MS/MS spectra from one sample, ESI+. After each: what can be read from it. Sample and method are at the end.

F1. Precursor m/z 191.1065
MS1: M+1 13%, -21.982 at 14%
- tall (above 40% of base peak): 131.085 [C10H11+ (loss of C2H4O2)] / 145.101 [C11H13+ (loss of CH2O2)] / 191.106 [precursor]
- medium (10-40%): 91.054 [C7H7+ (loss of C5H8O2)] / 105.070 [C8H9+ (loss of C4H6O2)] / 119.085 [C9H11+ (loss of C3H4O2)] / 147.080 [C10H11O+ (loss of C2H4O)] / 149.096 [C10H13O+ (loss of C2H2O)] / 163.075 [C10H11O2+ (loss of C2H4)] / 173.096 [C12H13O+ (loss of H2O)]
- short (below 10%): 67.055 [C5H7+ (loss of C7H8O2)] / 79.054 [C6H7+ (loss of C6H8O2)] / 83.049 / 93.070 [C7H9+ (loss of C5H6O2)] / 95.049 / 107.049 [C7H7O+ (loss of C5H8O)] / 107.086 [C8H11+ (loss of C4H4O2)] / 117.070 [C9H9+ (loss of C3H6O2)] / 121.065 [C8H9O+ (loss of C4H6O)] / 121.101 [C9H13+ (loss of C3H2O2)] / 129.070 [C10H9+ (loss of C2H6O2)] / 132.089 / 139.982 / 145.065 [C10H9O+ (loss of C2H6O)] / 146.105 / 155.085 [C12H11+ (loss of 2 H2O)] / 163.112 [C11H15O+ (loss of CO)] / 167.977
Call: The ion is C12H15O2+. May be an in-source fragment. tR 6.5 min. Energy setting: 30.

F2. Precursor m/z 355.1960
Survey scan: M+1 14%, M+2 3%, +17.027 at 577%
- tall (above 40% of base peak): 73.029 [C3H5O2+] / 89.060 [C4H9O2+] / 133.086
- medium (10-40%): 59.050 [C3H7O+] / 117.054 [C5H9O3+] / 177.112 [C8H17O4+ (loss of C7H14O5)] / 193.049 [C10H9O4+ (loss of C5H22O5)] / 327.201 [C14H31O8+ (loss of CO)]
- short (below 10%): 69.034 / 70.065 / 86.097 / 87.044 [C4H7O2+] / 91.057 / 103.039 [C4H7O3+] / 107.071 / 116.070 / 133.028 [C8H5O2+] / 139.038 / 161.023 [C9H5O3+ (loss of C6H26O6)] / 161.081 [C7H13O4+ (loss of C8H18O5)] / 195.123 / 205.107 / 239.148 / 283.174 / 285.009 / 311.170 / 311.205 / 355.191
Call: Likely formula C15H30O9 ([M+H]+, ion C15H31O9+). Class: Carboxylic acids and derivatives. tR 6.5 min. Energy setting: 30.
Structure candidates for C15H30O9 [M+H]+, most likely first: O=COCCOCCOCCOCCOCCOCCOCCO (in silico) (0.22) | not listed (0.78)

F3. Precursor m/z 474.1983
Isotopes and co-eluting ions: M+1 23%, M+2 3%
- tall (above 40% of base peak): 159.092 [C10H11N2+]
- medium (10-40%): 89.060 [C4H9O2+] / 103.039 [C4H7O3+] / 116.070 [C5H10NO2+] / 120.081 [C8H10N+] / 359.135 [C17H19N4O5+ (loss of C5H9NO2)]
- short (below 10%): 70.066 [C4H8N+] / 86.096 [C5H12N+] / 87.044 [C4H7O2+] / 90.063 / 130.065 / 131.070 / 132.081 / 133.086 / 134.089 / 145.060 / 155.045 / 160.095 / 173.055 / 187.086 [C11H11N2O+] / 285.124 / 302.150 / 313.130 / 314.114 / 331.140 [C16H19N4O4+ (loss of C6H9NO3)] / 341.125 / 360.137 / 474.197 [precursor]
Call: Likely formula C22H27N5O7 ([M+H]+, ion C22H28N5O7+). tR 6.5 min. Energy setting: 30.

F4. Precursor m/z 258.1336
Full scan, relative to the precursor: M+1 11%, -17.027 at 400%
- tall (above 40% of base peak): 117.070 [C9H9+ (loss of C3H11NO5)]
- medium (10-40%): 81.034 [C5H5O+ (loss of C7H15NO4)] / 163.075 [C10H11O2+ (loss of C2H9NO3)] / 177.091 [C11H13O2+ (loss of CH7NO3)] / 195.101 [C11H15O3+ (loss of CH5NO2)] / 205.086 [C12H13O3+ (loss of 2 H2O + NH3)] / 223.096 [C12H15O4+ (loss of H2O + NH3)] / 241.107 [C12H17O5+ (loss of NH3)]
- short (below 10%): 118.044 / 118.073 / 119.085 [C9H11+ (loss of C3H9NO5)] / 121.064 / 131.086 [C10H11+ (loss of C2H9NO5)] / 135.080 [C9H11O+ (loss of C3H9NO4)] / 149.096 [C10H13O+ (loss of C2H7NO4)]
Call: The ion is C12H20NO5+. tR 6.5 min. Energy setting: 30.

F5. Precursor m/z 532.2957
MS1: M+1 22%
- tall (above 40% of base peak): 87.044 [C4H7O2+] / 103.039 [C4H7O3+] / 532.297 [precursor]
- medium (10-40%): 86.096 / 89.059 [C4H9O2+] / 133.086 / 147.065 [C6H11O4+] / 235.117 [C10H19O6+] / 487.239 [C20H39O13+ (loss of C2H7N)]
- short (below 10%): 59.050 [C3H7O+] / 70.065 / 103.075 [C5H11O2+] / 109.054 / 131.070 [C6H11O3+] / 191.092 [C8H15O5+] / 209.186 / 257.877 / 257.907 / 469.228 [C20H37O12+ (loss of C2H9NO)]
Call: The ion is C22H46NO13+. Class: Carboxylic acids and derivatives. tR 6.5 min. Energy setting: 30.

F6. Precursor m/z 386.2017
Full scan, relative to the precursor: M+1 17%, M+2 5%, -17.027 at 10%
- tall (above 40% of base peak): 73.029 [C3H5O2+] / 89.060 [C4H9O2+] / 103.039 [C4H7O3+] / 117.055 [C5H9O3+]
- medium (10-40%): 59.050 [C3H7O+] / 86.097 / 87.044 [C4H7O2+] / 133.086 / 175.060 [C7H11O5+] / 177.112 [C8H17O4+] / 191.091 [C8H15O5+ (loss of C7H17NO5)] / 219.087 / 341.180 [C14H29O9+ (loss of CH3NO)] / 351.164 [C15H27O9+ (loss of H2O + NH3)] / 369.177 [C15H29O10+ (loss of NH3)] / 386.202 [precursor]
- short (below 10%): 70.066 / 103.075 [C5H11O2+] / 131.070 [C6H11O3+] / 147.065 [C6H11O4+] / 153.018 [C7H5O4+] / 161.081 [C7H13O4+] / 205.107 [C9H17O5+ (loss of C6H15NO5)] / 207.123 [C9H19O5+ (loss of C6H13NO5)] / 235.118 [C10H19O6+ (loss of C5H13NO4)] / 283.176 [C12H27O7+ (loss of C3H5NO3)] / 311.168 [C13H27O8+ (loss of C2H5NO2)] / 342.040
Call: The ion is C15H32NO10+. Class: Carboxylic acids and derivatives. tR 6.5 min. Energy setting: 30.

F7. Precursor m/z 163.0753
- tall (above 40% of base peak): 91.054 [C7H7+ (loss of C3H4O2)] / 139.982
- medium (10-40%): 57.070 / 89.060 / 116.966 / 117.070 [C9H9+ (loss of CH2O2)] / 119.086 [C9H11+ (loss of CO2)] / 163.075 [precursor]
- short (below 10%): 55.055 [C4H7+ (loss of C6H4O2)] / 79.054 / 80.945 / 81.070 / 83.085 / 92.057 / 93.070 [C7H9+ (loss of C3H2O2)] / 98.956 / 101.096 / 107.070 / 107.086 / 115.054 / 121.065 [C8H9O+ (loss of C2H2O)] / 121.101 / 135.080 [C9H11O+ (loss of CO)] / 135.117 / 140.983 / 145.065 [C10H9O+ (loss of H2O)] / 145.101 / 152.177
Call: The ion is C10H11O2+. tR 6.5 min. Energy setting: 30.
Structure candidates for C10H10O2 [M+H]+, most likely first: Cinnamyl formate, O=COCC=Cc1ccccc1 (0.09) | 2,3-dihydro-1H-indene-5-carboxylic acid, O=C(O)c1ccc2c(c1)CCC2 (0.06) | not listed (0.85)

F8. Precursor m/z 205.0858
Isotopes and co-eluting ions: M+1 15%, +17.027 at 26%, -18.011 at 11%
- tall (above 40% of base peak): 68.979 / 91.054 [C7H7+ (loss of C5H6O3)] / 117.069 [C9H9+ (loss of C3H4O3)] / 123.044 [C7H7O2+ (loss of C5H6O)] / 131.086 [C10H11+ (loss of C2H2O3)] / 145.065 [C10H9O+ (loss of C2H4O2)] / 149.023 [C8H5O3+ (loss of C4H8)] / 159.081 [C11H11O+ (loss of CH2O2)] / 163.076 [C10H11O2+ (loss of C2H2O)] / 177.091 [C11H13O2+ (loss of CO)] / 187.075 [C12H11O2+ (loss of H2O)] / 205.085 [precursor]
- medium (10-40%): 81.034 [C5H5O+ (loss of C7H8O2)] / 95.049 [C6H7O+ (loss of C6H6O2)] / 105.070 [C8H9+ (loss of C4H4O3)] / 116.053 / 120.081 / 121.101 [C9H13+ (loss of C3O3)] / 135.080 [C9H11O+ (loss of C3H2O2)] / 141.069 [C11H9+ (loss of CH2O2 + H2O)] / 146.060 / 175.076 [C11H11O2+ (loss of CH2O)] / 188.071
Call: Formula only (level 4): ion C12H13O3+; adduct uncertain. tR 6.5 min. Energy setting: 30.

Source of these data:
Instrument: Thermo Scientific Q Exactive Plus
Accession: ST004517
